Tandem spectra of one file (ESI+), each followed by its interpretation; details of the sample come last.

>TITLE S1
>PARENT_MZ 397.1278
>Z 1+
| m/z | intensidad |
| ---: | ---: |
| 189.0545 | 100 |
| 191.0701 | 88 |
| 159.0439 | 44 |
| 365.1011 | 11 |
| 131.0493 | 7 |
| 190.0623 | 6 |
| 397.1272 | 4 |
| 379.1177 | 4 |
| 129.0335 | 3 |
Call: The ion is C22H21O7+. Observed at 330 s.

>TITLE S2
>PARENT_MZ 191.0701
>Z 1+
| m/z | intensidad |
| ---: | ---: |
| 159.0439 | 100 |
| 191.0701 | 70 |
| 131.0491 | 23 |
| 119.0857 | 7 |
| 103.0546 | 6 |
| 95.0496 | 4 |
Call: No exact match. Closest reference: Sinapyl alcohol, COc1cc(C=CCO)cc(OC)c1O ([M+H-H2O]+ 193.0859), shifted by -2.0157 (-H2). Ion formula C11H11O3+. The formula is firmer than the structure. May be an in-source fragment of S1. Observed at 329 s.

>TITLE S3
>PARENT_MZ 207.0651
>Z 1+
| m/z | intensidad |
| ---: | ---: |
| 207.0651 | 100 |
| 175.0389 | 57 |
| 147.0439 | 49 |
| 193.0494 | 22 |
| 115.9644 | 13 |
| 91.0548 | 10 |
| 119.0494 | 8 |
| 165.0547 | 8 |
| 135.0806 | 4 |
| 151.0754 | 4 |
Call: The ion is C11H11O4+. Observed at 334 s.

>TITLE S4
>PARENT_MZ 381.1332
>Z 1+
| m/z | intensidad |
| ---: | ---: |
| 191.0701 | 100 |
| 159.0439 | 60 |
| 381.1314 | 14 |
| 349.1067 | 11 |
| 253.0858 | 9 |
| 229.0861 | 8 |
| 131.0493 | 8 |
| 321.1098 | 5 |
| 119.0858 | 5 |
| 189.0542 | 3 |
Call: Peaks explained: 191.0701 C11H11O3+, 159.0439 C10H7O2+. Ion formula probably C22H21O6+. Observed at 334 s.

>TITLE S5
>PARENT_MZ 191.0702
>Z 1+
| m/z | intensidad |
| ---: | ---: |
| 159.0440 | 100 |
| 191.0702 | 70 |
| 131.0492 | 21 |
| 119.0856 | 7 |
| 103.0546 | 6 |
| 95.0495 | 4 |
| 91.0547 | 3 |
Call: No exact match. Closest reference: Sinapyl alcohol, COc1cc(C=CCO)cc(OC)c1O ([M+H-H2O]+ 193.0859), shifted by -2.0157 (-H2). Ion formula C11H11O3+. The link is tentative. Observed at 335 s.

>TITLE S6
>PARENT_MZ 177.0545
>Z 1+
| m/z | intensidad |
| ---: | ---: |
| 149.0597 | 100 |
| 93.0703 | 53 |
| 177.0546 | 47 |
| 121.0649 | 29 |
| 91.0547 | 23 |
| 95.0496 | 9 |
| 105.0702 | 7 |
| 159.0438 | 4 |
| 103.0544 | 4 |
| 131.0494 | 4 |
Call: Peaks explained: 149.0597 C9H9O2+, 93.0703 C7H9+. The ion is C10H9O3+. Likely class: Benzofurans. Observed at 338 s.

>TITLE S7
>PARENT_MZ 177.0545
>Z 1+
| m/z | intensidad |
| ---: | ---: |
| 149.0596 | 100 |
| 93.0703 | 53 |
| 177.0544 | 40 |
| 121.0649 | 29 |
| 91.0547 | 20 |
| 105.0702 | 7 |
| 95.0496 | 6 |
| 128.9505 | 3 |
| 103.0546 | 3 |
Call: The ion is C10H9O3+. Likely class: Benzofurans. Observed at 332 s.

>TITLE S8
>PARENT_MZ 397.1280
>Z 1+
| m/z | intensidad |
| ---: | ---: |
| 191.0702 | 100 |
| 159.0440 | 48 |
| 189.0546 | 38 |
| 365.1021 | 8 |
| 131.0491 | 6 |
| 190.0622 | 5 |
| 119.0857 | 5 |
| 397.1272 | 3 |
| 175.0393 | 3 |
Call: The ion is C22H21O7+. Observed at 335 s.

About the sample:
Organism: Stachytarpheta cayennensis
Instrument: Q Exactive
Preparation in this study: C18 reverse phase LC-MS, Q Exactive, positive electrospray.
Run details: latitude and longitude as deposited: 21.59 N, 157.96 W; extract: methanol-water (4:1); method: C18 reverse phase, positive mode, Q Exactive; material: plant
Title: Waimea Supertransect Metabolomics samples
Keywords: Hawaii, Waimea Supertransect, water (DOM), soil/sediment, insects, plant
